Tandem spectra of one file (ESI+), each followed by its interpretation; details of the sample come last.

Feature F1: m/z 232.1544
72.0811 [394] <C4H10N+ (loss of C7H12O4)>
81.0700 [42] <C6H9+ (loss of C5H13NO4)>
86.0965 [999] <C5H12N+ (loss of C6H10O4)>
118.0863 [94] <C5H12NO2+ (loss of C6H10O2)>
131.0857 [91] <C10H11+ (loss of CH11NO4)>
132.1019 [336] <C6H14NO2+ (loss of C5H8O2)>
145.1012 [94]
171.1169 [112]
173.1328 [132]
177.0543 [107]
186.1487 [429] <C10H20NO2+ (loss of CH2O2)>
189.0546 [98]
189.0913 [90]
205.0489 [182]
Interpretation: The ion is C11H22NO4+. Likely class: Carboxylic acids and derivatives. (p = 0.99). Retention 2.7 min.

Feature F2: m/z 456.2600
119.0857 [255] <C9H11+>
123.0443 [461] <C7H7O2+>
131.0858 [192] <C10H11+>
135.0804 [317] <C9H11O+>
143.0855 [546] <C11H11+>
157.1014 [175] <C12H13+>
167.0343 [194] <C8H7O4+>
173.1328 [158] <C13H17+>
183.1169 [999] <C14H15+>
201.1270 [469] <C14H17O+>
211.1119 [230] <C15H15O+>
229.1229 [375] <C15H17O2+>
261.1480 [211] <C16H21O3+ (loss of C7H17NO5)>
279.1581 [725] <C16H23O4+ (loss of C7H15NO4)>
Interpretation: Likely formula C23H34O8 ([M+NH4]+, ion C23H38NO8+). Likely class: Prenol lipids. (p = 0.98). Retention 2.8 min.

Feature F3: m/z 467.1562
81.0700 [96] <C6H9+>
85.0285 [139] <C4H5O2+>
89.0596 [56] <C4H9O2+>
99.0804 [125] <C6H11O+>
109.1012 [269] <C8H13+>
110.1045 [134]
127.0386 [44] <C6H7O3+>
201.0179 [69]
203.0338 [782] <C11H7O4+>
204.0377 [48]
287.0908 [163] <C16H15O5+ (loss of C6H12O6)>
305.1012 [999] <C16H17O6+ (loss of C6H10O5)>
306.1044 [85]
430.3026 [101]
Interpretation: Likely formula C22H26O11 ([M+H]+, ion C22H27O11+). Likely class: Coumarins and derivatives. (p = 0.96). Retention 2.8 min.
Ranked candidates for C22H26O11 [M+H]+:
  CC(C)(OC1OC(CO)C(O)C(O)C1O)C(O)COc1c2ccoc2cc2oc(=O)ccc12 27%
  CC(C)(OC1OC(CO)C(O)C(O)C1O)C(O)COc1c2occc2cc2ccc(=O)oc12 4%
  other 69%

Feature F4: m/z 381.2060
89.1074 [200]
117.0699 [216] <C9H9+>
119.0854 [200] <C9H11+>
123.1165 [208] <C9H15+>
143.0856 [301] <C11H11+>
145.1014 [424] <C11H13+>
147.1170 [237] <C11H15+>
155.0851 [260] <C12H11+>
171.1168 [999] <C13H15+>
189.1272 [718] <C13H17O+ (loss of C11H12O3)>
335.2001 [555] <C23H27O2+ (loss of CH2O2)>
336.0860 [307]
363.1964 [425] <C24H27O3+ (loss of H2O)>
381.2054 [991] <C24H29O4+ precursor>
Interpretation: Formula only (level 4): ion C24H29O4+; adduct uncertain. Retention 2.8 min.

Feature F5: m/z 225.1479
59.0496 [999] <C3H7O+ (loss of C10H14O2)>
79.0213 [243]
97.0649 [232] <C6H9O+ (loss of C7H12O2)>
99.0441 [894] <C5H7O2+ (loss of C8H14O)>
107.0855 [421] <C8H11+ (loss of C5H10O3)>
109.0648 [305] <C7H9O+ (loss of C6H12O2)>
123.0803 [262] <C8H11O+ (loss of C5H10O2)>
149.0960 [220] <C10H13O+ (loss of C3H8O2)>
165.1278 [213] <C11H17O+ (loss of C2H4O2)>
167.0704 [212] <C9H11O3+ (loss of C4H10)>
167.1067 [303] <C10H15O2+ (loss of C3H6O)>
183.1379 [466] <C11H19O2+ (loss of C2H2O)>
207.1379 [293] <C13H19O2+ (loss of H2O)>
225.1480 [209] <C13H21O3+ precursor>
Interpretation: The ion is C13H21O3+. (p = 1.00). Retention 2.8 min.

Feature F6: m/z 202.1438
57.0703 [295] <C4H9+ (loss of C6H11NO3)>
72.0810 [999] <C4H10N+ (loss of C6H10O3)>
85.0649 [242] <C5H9O+ (loss of C5H11NO2)>
118.0862 [755] <C5H12NO2+ (loss of C5H8O)>
144.0807 [67]
156.1383 [51] <C9H18NO+ (loss of CH2O2)>
185.0596 [28]
Interpretation: Likely formula C10H19NO3 ([M+H]+, ion C10H20NO3+). Likely class: Carboxylic acids and derivatives. (p = 0.98). Retention 2.9 min.
Ranked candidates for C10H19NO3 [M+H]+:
  3-methyl-2-(2-methylbutanoylamino)butanoic acid, CCC(C)C(=O)NC(C(=O)O)C(C)C (in silico) 7%
  CC(C)CC(=O)NC(C(=O)O)C(C)C 4%
  other 89%

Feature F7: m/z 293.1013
123.0439 [67] <C7H7O2+ (loss of C8H10O4)>
125.0597 [43] <C7H9O2+ (loss of C8H8O4)>
147.0439 [14] <C9H7O2+ (loss of C6H10O4)>
167.0338 [34] <C8H7O4+ (loss of C7H10O2)>
187.0752 [75] <C12H11O2+ (loss of C3H6O4)>
190.0623 [131] <C11H10O3+•>
201.0909 [24] <C13H13O2+ (loss of C2H4O4)>
203.0703 [14] <C12H11O3+ (loss of C3H6O3)>
215.0700 [38] <C13H11O3+ (loss of C2H6O3)>
229.0858 [30] <C14H13O3+ (loss of CH2O2 + H2O)>
233.0806 [30] <C13H13O4+ (loss of C2H4O2)>
247.0962 [39] <C14H15O4+ (loss of CH2O2)>
275.0901 [32] <C15H15O5+ (loss of H2O)>
293.1013 [999] <C15H17O6+ precursor>
Interpretation: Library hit: 5-hydroxy-7-(hydroxymethyl)-2-methyl-2-(5-oxooxolan-2-yl)-3H-chromen-4-one; C15H16O6; [M+H]+; CC1(C2CCC(=O)O2)CC(=O)c2c(O)cc(CO)cc2O1. No standard was run, so an isomer is possible. Belongs to Benzopyrans. Retention 2.9 min.

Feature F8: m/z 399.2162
71.0858 [97] <C5H11+>
111.0443 [68] <C6H7O2+>
119.0856 [58] <C9H11+>
129.0546 [75] <C6H9O3+>
145.1013 [154] <C11H13+>
147.0437 [311] <C9H7O2+>
155.0856 [69] <C12H11+>
161.1325 [96] <C12H17+>
189.0548 [497] <C11H9O3+>
335.2005 [98] <C23H27O2+ (loss of CH2O2 + H2O)>
345.1872 [61]
363.1947 [67] <C24H27O3+ (loss of 2 H2O)>
371.1400 [86]
399.2163 [999] <C24H31O5+ precursor>
Interpretation: The ion is C24H31O5+. Likely class: Steroids and steroid derivatives. (p = 1.00). Retention 2.9 min.

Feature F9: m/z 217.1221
57.0340 [337] <C3H5O+ (loss of C11H12O)>
69.0703 [340] <C5H9+ (loss of C9H8O2)>
81.0700 [237] <C6H9+ (loss of C8H8O2)>
105.0698 [197] <C8H9+ (loss of C6H8O2)>
117.0547 [369]
119.0855 [198] <C9H11+ (loss of C5H6O2)>
125.0965 [277] <C8H13O+ (loss of C6H4O)>
131.0858 [220] <C10H11+ (loss of C4H6O2)>
143.0863 [246] <C11H11+ (loss of C3H6O2)>
157.0109 [207]
171.1168 [350] <C13H15+ (loss of CH2O2)>
175.1119 [235] <C12H15O+ (loss of C2H2O)>
199.1116 [501] <C14H15O+ (loss of H2O)>
217.1227 [999] <C14H17O2+ precursor>
Interpretation: The ion is C14H17O2+. (p = 0.99). Retention 2.9 min.

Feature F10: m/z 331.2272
105.0698 [111] <C8H9+>
107.0491 [288] <C7H7O+>
109.1010 [91] <C8H13+>
121.1010 [174] <C9H13+>
123.0440 [672] <C7H7O2+>
133.0647 [665] <C9H9O+ (loss of C12H22O2)>
163.0754 [422] <C10H11O2+ (loss of C11H20O)>
165.0546 [137] <C9H9O3+ (loss of C12H22)>
173.0964 [189] <C12H13O+ (loss of C9H18O2)>
191.1064 [114] <C12H15O2+ (loss of C9H16O)>
295.2043 [156] <C21H27O+ (loss of 2 H2O)>
301.0699 [117]
313.2153 [468] <C21H29O2+ (loss of H2O)>
331.2288 [999] <C21H31O3+ precursor>
Interpretation: The ion is C21H31O3+. (p = 0.99). Retention 3.0 min.

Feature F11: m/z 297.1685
69.0702 [559] <C5H9+>
71.0494 [196] <C4H7O+>
95.0855 [188] <C7H11+>
123.0804 [258] <C8H11O+ (loss of C8H14O4)>
135.0804 [182] <C9H11O+ (loss of C7H14O4)>
139.0753 [185] <C8H11O2+ (loss of C8H14O3)>
151.0754 [189] <C9H11O2+ (loss of C7H14O3)>
165.0910 [271] <C10H13O2+ (loss of C6H12O3)>
191.1068 [192] <C12H15O2+ (loss of C4H10O3)>
191.1428 [188] <C13H19O+ (loss of C3H6O4)>
205.1223 [295] <C13H17O2+ (loss of C3H8O3)>
220.1458 [999] <C14H20O2+•>
233.1535 [368] <C15H21O2+ (loss of CH2O2 + H2O)>
279.1585 [540] <C16H23O4+ (loss of H2O)>
Interpretation: Tentative composition C16H25O5+. This ion alone may not settle the call. (p = 0.53). Retention 3.0 min.

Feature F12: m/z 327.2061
130.0652 [37] <C9H8N+ (loss of C11H19NO2)>
137.0594 [62] <C8H9O2+ (loss of C12H18N2)>
144.0806 [64] <C10H10N+ (loss of C10H17NO2)>
148.1121 [34] <C10H14N+ (loss of C10H13NO2)>
152.1069 [34] <C9H14NO+ (loss of C11H13NO)>
160.1120 [33] <C11H14N+ (loss of C9H13NO2)>
163.0389 [32]
163.0754 [55] <C10H11O2+ (loss of C10H16N2)>
178.1229 [33] <C11H16NO+ (loss of C9H11NO)>
208.1122 [222] <C15H14N+ (loss of C5H13NO2)>
278.1538 [82] <C19H20NO+ (loss of CH7NO)>
291.1843 [122] <C20H23N2+ (loss of 2 H2O)>
309.1952 [264] <C20H25N2O+ (loss of H2O)>
327.2062 [999] <C20H27N2O2+ precursor>
Interpretation: Likely formula C20H26N2O2 ([M+H]+, ion C20H27N2O2+). (p = 0.96). Retention 3.0 min.
Ranked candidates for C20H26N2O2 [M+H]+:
  CC=C1CN(C)C2Cc3c([nH]c4ccccc34)C(O)CC1C2CO (in silico) 13%
  CC=C(CO)C1CC2c3[nH]c4ccccc4c3CC(C1CO)N2C (in silico) 4%
  other 83%

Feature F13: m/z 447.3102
67.0545 [57] <C5H7+>
81.0700 [595] <C6H9+>
99.0804 [999] <C6H11O+>
109.1011 [596] <C8H13+>
285.1842 [77] <C19H25O2+ (loss of C8H18O3)>
301.1790 [134] <C19H25O3+ (loss of C8H18O2)>
302.1859 [64]
303.1945 [180] <C19H27O3+ (loss of C8H16O2)>
313.2151 [57] <C21H29O2+ (loss of C6H14O3)>
331.2261 [375] <C21H31O3+ (loss of C6H12O2)>
332.2302 [47]
411.2889 [121] <C27H39O3+ (loss of 2 H2O)>
429.2998 [376] <C27H41O4+ (loss of H2O)>
430.3024 [60]
Interpretation: The ion is C27H43O5+. Likely class: Steroids and steroid derivatives. (p = 1.00). Retention 3.0 min.

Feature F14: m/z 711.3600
142.1226 [27]
163.0387 [37]
165.0908 [95] <C10H13O2+>
192.1018 [415] <C11H14NO2+>
193.1052 [24]
356.1857 [999] <C21H26NO4+>
357.1889 [136]
Interpretation: The ion is C42H51N2O8+. Likely class: Protoberberine alkaloids and derivatives. (p = 0.98). Retention 3.1 min.

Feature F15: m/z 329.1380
70.0656 [38]
98.0965 [42]
105.0698 [49] <C8H9+>
107.0491 [145] <C7H7O+>
116.0707 [82]
133.0648 [469] <C9H9O+ (loss of C10H12O4)>
133.1013 [46] <C10H13+ (loss of C9H8O5)>
137.0601 [38]
145.0285 [53] <C9H5O2+ (loss of C10H16O3)>
161.0601 [43] <C10H9O2+ (loss of C9H12O3)>
163.0390 [999] <C9H7O3+ (loss of C10H14O2)>
164.0425 [40]
179.0705 [46] <C10H11O3+ (loss of C9H10O2)>
311.1274 [24]
Interpretation: Likely formula C19H20O5 ([M+H]+, ion C19H21O5+). Likely class: Diarylheptanoids. (p = 0.99). Retention 3.1 min.
Ranked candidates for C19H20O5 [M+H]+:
  O=C(C=Cc1ccc(O)c(O)c1)CC(O)CCc1ccc(O)cc1 49%
  other 51%

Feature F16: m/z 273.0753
131.0490 [24] <C9H7O+ (loss of C6H6O4)>
137.0233 [305] <C7H5O3+ (loss of C8H8O2)>
145.0285 [31] <C9H5O2+ (loss of C6H8O3)>
163.0390 [363] <C9H7O3+ (loss of C6H6O2)>
187.0390 [23] <C11H7O3+ (loss of C4H6O2)>
189.0546 [349] <C11H9O3+ (loss of C4H4O2)>
203.0702 [224] <C12H11O3+ (loss of C3H2O2)>
215.0702 [122] <C13H11O3+ (loss of C2H2O2)>
217.0860 [311] <C13H13O3+ (loss of C2O2)>
218.0894 [27]
227.0703 [160] <C14H11O3+ (loss of CH2O2)>
245.0807 [136] <C14H13O4+ (loss of CO)>
255.0650 [83] <C15H11O4+ (loss of H2O)>
273.0754 [999] <C15H13O5+ precursor>
Interpretation: The ion is C15H13O5+. (p = 1.00). Retention 3.1 min.

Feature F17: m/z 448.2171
69.0338 [443] <C4H5O+>
85.0285 [373] <C4H5O2+>
87.0441 [561] <C4H7O2+>
91.0541 [354] <C7H7+>
97.0284 [684] <C5H5O2+>
115.0390 [999] <C5H7O3+>
119.0854 [174] <C9H11+>
127.0394 [156] <C6H7O3+>
133.0495 [843] <C5H9O4+>
137.0959 [174] <C9H13O+>
145.0498 [165] <C6H9O4+>
150.0759 [159] <C5H12NO4+>
287.0544 [572]
303.0486 [118]
Interpretation: Likely formula C20H30O10 ([M+NH4]+, ion C20H34NO10+). (p = 0.99). Retention 3.1 min.
Ranked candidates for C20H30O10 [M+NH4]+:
  CCCC#CC#CCCOC1OC(COC2OCC(O)(CO)C2O)C(O)C(O)C1O (in silico) 9%
  OCC1(O)COC(OCC2OC(OCCCc3ccccc3)C(O)C(O)C2O)C1O (in silico) 3%
  other 88%

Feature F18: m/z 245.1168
67.0546 [151] <C5H7+ (loss of C10H10O3)>
79.0543 [147] <C6H7+ (loss of C9H10O3)>
93.0699 [153] <C7H9+ (loss of C8H8O3)>
95.0491 [284] <C6H7O+ (loss of C9H10O2)>
129.0697 [141] <C10H9+ (loss of C5H8O3)>
131.0852 [164] <C10H11+ (loss of C5H6O3)>
143.0855 [244] <C11H11+ (loss of C4H6O3)>
171.1166 [269] <C13H15+ (loss of C2H2O3)>
175.1117 [210] <C12H15O+ (loss of C3H2O2)>
199.1116 [410] <C14H15O+ (loss of CH2O2)>
203.1064 [206] <C13H15O2+ (loss of C2H2O)>
217.1224 [262] <C14H17O2+ (loss of CO)>
227.1074 [244] <C15H15O2+ (loss of H2O)>
245.1170 [999] <C15H17O3+ precursor>
Interpretation: The ion is C15H17O3+. (p = 1.00). Retention 3.1 min.

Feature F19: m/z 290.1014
189.0545 [121] <C11H9O3+ (loss of C4H7NO2)>
203.0701 [88] <C12H11O3+ (loss of C3H5NO2)>
215.0702 [51] <C13H11O3+ (loss of C2H5NO2)>
217.0860 [161] <C13H13O3+ (loss of C2H3NO2)>
227.0704 [62] <C14H11O3+ (loss of CH5NO2)>
245.0806 [79] <C14H13O4+ (loss of CH3NO)>
273.0754 [999] <C15H13O5+ (loss of NH3)>
274.0789 [83]
Interpretation: Likely formula C15H12O5 ([M+NH4]+, ion C15H16NO5+). Likely class: Coumarins and derivatives. (p = 0.95). Retention 3.1 min.
Ranked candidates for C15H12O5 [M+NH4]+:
  7-methoxy-8-(3-methyl-5-oxo-2H-furan-4-yl)chromen-2-one, COc1ccc2ccc(=O)oc2c1C1=C(C)COC1=O 39%
  7-methoxy-8-(4-methyl-5-oxo-2H-furan-3-yl)chromen-2-one, COc1ccc2ccc(=O)oc2c1C1=C(C)C(=O)OC1 18%
  7-methoxy-6-(4-methyl-5-oxo-2H-furan-2-yl)chromen-2-one, COc1cc2oc(=O)ccc2cc1C1C=C(C)C(=O)O1 4%
  other 39%

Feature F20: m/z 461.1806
107.0491 [115] <C7H7O+>
133.0648 [360] <C9H9O+>
137.0597 [50] <C8H9O2+>
145.0286 [25]
161.0596 [33]
163.0389 [999] <C9H7O3+>
164.0423 [53]
175.0752 [42] <C11H11O2+>
179.0701 [53] <C10H11O3+>
205.0860 [45] <C12H13O3+>
215.0699 [28]
311.1269 [124] <C19H19O4+ (loss of C5H10O5)>
329.1380 [216] <C19H21O5+ (loss of C5H8O4)>
330.1419 [22]
Interpretation: Likely formula C24H28O9 ([M+H]+, ion C24H29O9+). Likely class: Diarylheptanoids. (p = 0.99). Retention 3.1 min.
Ranked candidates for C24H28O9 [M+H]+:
  O=C(C=Cc1ccc(O)c(O)c1)CC(CCc1ccc(O)cc1)OC1OCC(O)C(O)C1O (in silico) 15%
  other 85%

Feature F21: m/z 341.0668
137.0234 [999] <C7H5O3+>
187.0390 [343] <C11H7O3+ (loss of C7H6O4)>
205.0644 [129] <C15H9O+ (loss of C3H4O6)>
223.0756 [395] <C15H11O2+ (loss of C3H2O5)>
233.0599 [422] <C16H9O2+ (loss of C2H4O5)>
249.0543 [816] <C16H9O3+ (loss of C2H4O4)>
251.0703 [588] <C16H11O3+ (loss of C2H2O4)>
253.0498 [293] <C15H9O4+ (loss of C3H4O3)>
261.0545 [215] <C17H9O3+ (loss of CH4O4)>
267.0652 [145] <C16H11O4+ (loss of C2H2O3)>
277.0490 [497] <C17H9O4+ (loss of CH2O2 + H2O)>
279.0645 [928] <C17H11O4+ (loss of CH2O3)>
295.0594 [890] <C17H11O5+ (loss of CH2O2)>
341.0661 [205] <C18H13O7+ precursor>
Interpretation: The ion is C18H13O7+. (p = 0.99). Retention 3.2 min.
Ranked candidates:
  Przewalskinic acid A, O=C(O)C=Cc1ccc(O)c2c1C(C(=O)O)C(c1ccc(O)c(O)c1)O2 as [M+H-H2O]+ 30%
  Salvianolic acid G, O=C(O)C1Cc2ccc(O)c3c2C(=Cc2ccc(O)c(O)c2O3)C1=O as [M+H]+ 7%
  O=C(O)C=Cc1ccc(O)c(O)c1C(=Cc1ccc(O)c(O)c1)C(=O)O as [M+H-H2O]+ 4%
  other 59%

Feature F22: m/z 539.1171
135.0440 [194] <C8H7O2+>
137.0234 [565] <C7H5O3+>
139.0387 [443] <C7H7O3+>
181.0491 [251] <C9H9O4+>
187.0390 [326] <C11H7O3+>
249.0542 [536] <C16H9O3+>
251.0704 [349] <C16H11O3+>
253.0491 [256] <C15H9O4+>
277.0485 [280] <C17H9O4+>
279.0645 [656] <C17H11O4+>
295.0594 [999] <C17H11O5+>
297.0752 [280] <C17H13O5+>
313.0699 [221] <C17H13O6+>
341.0656 [528] <C18H13O7+ (loss of C9H10O5)>
Interpretation: [M+H]+ of C27H22O12: Lithospermic acid, O=C(C=Cc1ccc(O)c2c1C(C(=O)O)C(c1ccc(O)c(O)c1)O2)OC(Cc1ccc(O)c(O)c1)C(=O)O, or an isomer much like it. (p = 0.91). Retention 3.2 min.
Ranked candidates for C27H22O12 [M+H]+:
  Lithospermic acid, O=C(C=Cc1ccc(O)c2c1C(C(=O)O)C(c1ccc(O)c(O)c1)O2)OC(Cc1ccc(O)c(O)c1)C(=O)O 19%
  O=C(O)C=Cc1ccc(O)c2c1C(C(=O)OC(Cc1ccc(O)c(O)c1)C(=O)O)C(c1ccc(O)c(O)c1)O2 11%
  O=C(O)C=Cc1ccc(O)c(O)c1C(=Cc1ccc(O)c(O)c1)C(=O)OC(Cc1ccc(O)c(O)c1)C(=O)O 3%
  other 67%

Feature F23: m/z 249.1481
97.0648 [63] <C6H9O+ (loss of C9H12O2)>
105.0698 [43] <C8H9+ (loss of C7H12O3)>
111.0804 [381] <C7H11O+ (loss of C8H10O2)>
119.0855 [49] <C9H11+ (loss of C6H10O3)>
131.0856 [49] <C10H11+ (loss of C5H10O3)>
133.1012 [40] <C10H13+ (loss of C5H8O3)>
147.1168 [73] <C11H15+ (loss of C4H6O3)>
157.1012 [104] <C12H13+ (loss of C3H8O3)>
175.1118 [261] <C12H15O+ (loss of C3H6O2)>
175.1472 [35] <C13H19+ (loss of C2H2O3)>
185.1326 [82] <C14H17+ (loss of CH2O2 + H2O)>
203.1431 [188] <C14H19O+ (loss of CH2O2)>
231.1380 [101] <C15H19O2+ (loss of H2O)>
249.1483 [999] <C15H21O3+ precursor>
Interpretation: Likely formula C15H20O3 ([M+H]+, ion C15H21O3+). Likely class: Prenol lipids. (p = 0.99). Retention 3.2 min.
Ranked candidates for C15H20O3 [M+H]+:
  3-Oxoalloalantolactone, CC1=C2CC3C(CC2(C)CCC1=O)OC(=O)C3C 7%
  CC1CC2OC(=O)C(C)C2CC2(C)CC(=O)C=C12 3%
  other 90%

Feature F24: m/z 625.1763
85.0285 [103] <C4H5O2+>
97.0285 [28]
127.0390 [24]
145.0494 [22]
301.0701 [999] <C16H13O6+>
302.0735 [110]
317.0649 [35]
Interpretation: The ion is C28H33O16+. (p = 1.00). Retention 3.2 min.

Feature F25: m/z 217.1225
105.0699 [153] <C8H9+ (loss of C6H8O2)>
119.0854 [174] <C9H11+ (loss of C5H6O2)>
131.0855 [227] <C10H11+ (loss of C4H6O2)>
143.0857 [252] <C11H11+ (loss of C3H6O2)>
145.1014 [167] <C11H13+ (loss of C3H4O2)>
147.0806 [156] <C10H11O+ (loss of C4H6O)>
156.0935 [147] <C12H12+•>
157.1015 [148] <C12H13+ (loss of C2H4O2)>
171.1167 [254] <C13H15+ (loss of CH2O2)>
175.1116 [161] <C12H15O+ (loss of C2H2O)>
183.0307 [325]
189.1276 [197] <C13H17O+ (loss of CO)>
199.1118 [485] <C14H15O+ (loss of H2O)>
217.1225 [999] <C14H17O2+ precursor>
Interpretation: The ion is C14H17O2+. (p = 0.99). Retention 3.3 min.

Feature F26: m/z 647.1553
85.0288 [47] <C4H5O2+>
111.0802 [284] <C7H11O+>
177.0546 [44] <C10H9O3+>
185.0413 [42] <C6H10NaO5+>
192.0836 [35]
205.0856 [41] <C12H13O3+>
273.0761 [255] <C15H13O5+>
291.1587 [43] <C17H23O4+>
322.0430 [65]
329.0847 [48] <C12H18NaO9+>
347.0953 [999]
364.9994 [36]
379.1356 [162] <C17H24NaO8+>
647.1594 [163] <C28H32NaO16+ precursor>
Interpretation: [M+Na]+ of C28H32O16: COc1cc(O)c2c(=O)c(OC3OC(CO)C(O)C(O)C3OC3OC(CO)C(O)C(O)C3O)c(-c3ccc(O)cc3)oc2c1, or an isomer much like it. Likely class: Flavonoids. (p = 0.90). Retention 3.3 min.
Ranked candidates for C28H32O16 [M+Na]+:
  COc1cc(O)c2c(=O)c(OC3OC(CO)C(O)C(O)C3OC3OC(CO)C(O)C(O)C3O)c(-c3ccc(O)cc3)oc2c1 10%
  other 90%

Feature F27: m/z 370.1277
87.0440 [141] <C4H7O2+>
111.0804 [94] <C7H11O+>
116.0707 [84] <C5H10NO2+>
165.0545 [185] <C9H9O3+>
177.0550 [175] <C10H9O3+ (loss of C10H11NO3)>
190.0866 [242] <C11H12NO2+ (loss of C9H8O4)>
206.1176 [594] <C12H16NO2+ (loss of C8H4O4)>
301.0704 [106] <C16H13O6+ (loss of C4H7N)>
320.0913 [213] <C19H14NO4+ (loss of CH6O2)>
321.0767 [87] <C19H13O5+ (loss of CH7NO)>
338.1015 [333] <C19H16NO5+ (loss of CH4O)>
352.1181 [999] <C20H18NO5+ (loss of H2O)>
353.1230 [98]
370.1276 [91] <C20H20NO6+ precursor>
Interpretation: Tentative composition C20H20NO6+. (p = 0.83). Retention 3.3 min.

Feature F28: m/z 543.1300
147.0439 [21]
153.0178 [190] <C7H5O4+>
199.0753 [149] <C13H11O2+>
231.0652 [999] <C13H11O4+>
232.0679 [105]
355.0469 [132] <C18H11O8+ (loss of C12H12O2)>
Interpretation: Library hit: c1c(O)cc(O)c2c1OC(=O)C(C1C(=O)Oc3cc(O)cc(O)c3C1c1ccc(O)cc1)C2c1ccc(O)cc1; C30H22O10; [M+H]+. Stereochemistry is not determined. Class: Phenylpropanoids and polyketides / Neoflavonoids. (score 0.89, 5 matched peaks). Retention 3.4 min.

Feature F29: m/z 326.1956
69.0702 [397] <C5H9+>
109.1012 [970] <C8H13+>
114.0549 [999] <C5H8NO2+>
137.0597 [238] <C8H9O2+ (loss of C9H19NO3)>
137.0960 [154] <C9H13O+ (loss of C8H15NO4)>
142.0499 [150] <C6H8NO3+ (loss of C11H20O2)>
152.0706 [239] <C8H10NO2+ (loss of C9H18O3)>
154.0864 [141] <C8H12NO2+ (loss of C9H16O3)>
154.1226 [420] <C9H16NO+ (loss of C8H12O4)>
180.0654 [138] <C9H10NO3+ (loss of C8H18O2)>
224.1645 [192] <C13H22NO2+ (loss of C4H6O3)>
290.1745 [261] <C17H24NO3+ (loss of 2 H2O)>
308.1849 [141] <C17H26NO4+ (loss of H2O)>
326.1958 [370] <C17H28NO5+ precursor>
Interpretation: The ion is C17H28NO5+. (p = 1.00). Retention 3.4 min.

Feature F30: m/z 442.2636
57.0339 [113] <C3H5O+>
69.0338 [251] <C4H5O+>
73.0286 [533] <C3H5O2+>
85.0285 [999] <C4H5O2+>
87.0441 [113] <C4H7O2+>
97.0284 [857] <C5H5O2+>
109.0283 [126] <C6H5O2+>
111.0805 [245]
112.0835 [98]
115.0388 [561] <C5H7O3+>
127.0390 [438] <C6H7O3+>
133.0494 [530] <C5H9O4+>
145.0495 [793] <C6H9O4+>
163.0604 [172] <C6H11O5+>
Interpretation: [M+NH4]+, C19H36O10, CCCCCCCCOC1OC(COC2OCC(O)C(O)C2O)C(O)C(O)C1O, 2-octoxy-6-[[(2S,3R,4S,5R)-3,4,5-trihydroxyoxan-2-yl]oxymethyl]oxane-3,4,5-triol [level 2] A positional isomer or stereoisomer could give the same spectrum. Class: Lipids and lipid-like molecules > Fatty Acyls. Retention 3.4 min.

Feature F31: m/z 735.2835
79.0544 [31]
81.0700 [33]
97.0283 [21]
111.0804 [258] <C7H11O+>
149.0208 [72] <C6H6NaO3+>
193.0472 [22]
259.0933 [21]
287.0883 [39]
319.1148 [676] <C15H20NaO6+>
320.1181 [61]
379.1364 [999] <C17H24NaO8+>
380.1397 [113]
Interpretation: The ion is C34H48NaO16+. (p = 1.00). Retention 3.5 min.

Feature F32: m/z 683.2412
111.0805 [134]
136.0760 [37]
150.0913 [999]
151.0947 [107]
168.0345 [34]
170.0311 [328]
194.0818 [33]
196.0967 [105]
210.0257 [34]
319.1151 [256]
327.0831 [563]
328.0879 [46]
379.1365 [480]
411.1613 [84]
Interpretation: Unknown. Retention 3.5 min.

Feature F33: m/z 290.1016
189.0544 [126] <C11H9O3+ (loss of C4H7NO2)>
203.0701 [100] <C12H11O3+ (loss of C3H5NO2)>
215.0702 [53] <C13H11O3+ (loss of C2H5NO2)>
217.0859 [176] <C13H13O3+ (loss of C2H3NO2)>
227.0701 [64] <C14H11O3+ (loss of CH5NO2)>
245.0805 [87] <C14H13O4+ (loss of CH3NO)>
273.0753 [999] <C15H13O5+ (loss of NH3)>
274.0786 [95]
Interpretation: Likely formula C15H12O5 ([M+NH4]+, ion C15H16NO5+). Likely class: Coumarins and derivatives. (p = 0.95). Retention 3.5 min.
Ranked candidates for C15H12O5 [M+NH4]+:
  7-methoxy-8-(3-methyl-5-oxo-2H-furan-4-yl)chromen-2-one, COc1ccc2ccc(=O)oc2c1C1=C(C)COC1=O 39%
  7-methoxy-8-(4-methyl-5-oxo-2H-furan-3-yl)chromen-2-one, COc1ccc2ccc(=O)oc2c1C1=C(C)C(=O)OC1 18%
  7-methoxy-6-(4-methyl-5-oxo-2H-furan-2-yl)chromen-2-one, COc1cc2oc(=O)ccc2cc1C1C=C(C)C(=O)O1 4%
  other 39%

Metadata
Acquired on: Q-Exactive plus
Run type: standard
Method: MS1 resolution 17K, TOP8
Material: NIH standard mixture
Dose: concentration level 1
Data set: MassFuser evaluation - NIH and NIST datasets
